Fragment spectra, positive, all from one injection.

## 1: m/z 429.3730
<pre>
Peak: 97.100 / 2.1 C7H13+
Peak: 109.101 / 1.9 C8H13+
Peak: 157.101 / 3.6 C12H13+
Peak: 175.113 / 4.1
Peak: 213.162 / 1.8 C16H21+
Peak: 383.366 / 2.3 C28H47+ loss of CH2O2
Peak: 393.347 / 3.6 C29H45+ loss of 2 H2O
Peak: 411.362 / 10.8 C29H47O+ loss of H2O
Peak: 412.371 / 1.9
Peak: 429.374 / 100.0 C29H49O2+ (precursor)
</pre>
Composition C29H49O2+; not identified further. Estimated probability 0.98. Elutes at 11.6 min.

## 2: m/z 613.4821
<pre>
Peak: 81.067 / 5.7
Peak: 133.100 / 5.8 C10H13+
Peak: 161.133 / 5.5
Peak: 261.220 / 11.1 C18H29O+
Peak: 333.242 / 6.0 C21H33O3+
Peak: 335.259 / 28.7 C21H35O3+
Peak: 336.258 / 7.9
Peak: 337.272 / 7.4 C21H37O3+
Peak: 595.474 / 9.7
Peak: 613.482 / 100.0 C39H65O5+ (precursor)
</pre>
C39H65O5+; most likely C39H64O5 as [M+H]+. No structure assigned. Likely class: Glycerolipids. Estimated probability 0.93. Elutes at 12.0 min.

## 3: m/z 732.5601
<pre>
Peak: 262.251 / 12.4 C18H32N+
Peak: 280.265 / 15.2
Peak: 298.273 / 9.2 C18H36NO2+
Peak: 534.485 / 6.2 C34H64NO3+
Peak: 552.500 / 36.8 C34H66NO4+
Peak: 553.502 / 10.1
Peak: 570.510 / 100.0 C34H68NO5+
Peak: 571.512 / 34.1
Peak: 572.521 / 4.8 C34H70NO5+
Peak: 732.561 / 5.9 C40H78NO10+ (precursor)
</pre>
C40H78NO10+; most likely C40H77NO10 as [M+H]+. No structure assigned. Likely class: Sphingolipids. Estimated probability 0.97. Elutes at 11.3 min.

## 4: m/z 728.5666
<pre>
Peak: 264.268 / 15.7 C18H34N+
Peak: 276.268 / 100.0 C19H34N+
Peak: 277.271 / 26.0
Peak: 530.495 / 17.8 C35H64NO2+
Peak: 531.489 / 13.2 C39H63+
Peak: 548.505 / 49.8 C35H66NO3+
Peak: 549.506 / 25.3
Peak: 566.513 / 11.2 C35H68NO4+
Peak: 710.556 / 82.5 C41H76NO8+ loss of H2O
Peak: 711.562 / 29.9
</pre>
[M+H]+ of HexCer 35:2;O3, C41H77NO9. Estimated probability 0.96. Elutes at 11.9 min.

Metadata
Sample origin: Citrus sinensis
MS platform: maXis 4G
Preparation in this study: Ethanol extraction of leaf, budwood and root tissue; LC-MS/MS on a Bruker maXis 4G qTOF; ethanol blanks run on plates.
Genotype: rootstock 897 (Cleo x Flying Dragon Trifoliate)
Extract: ethanol
Disease rating: 2.5
Material: Roots
Strain: Ruby Red scion
Setting: orchard grove
Title: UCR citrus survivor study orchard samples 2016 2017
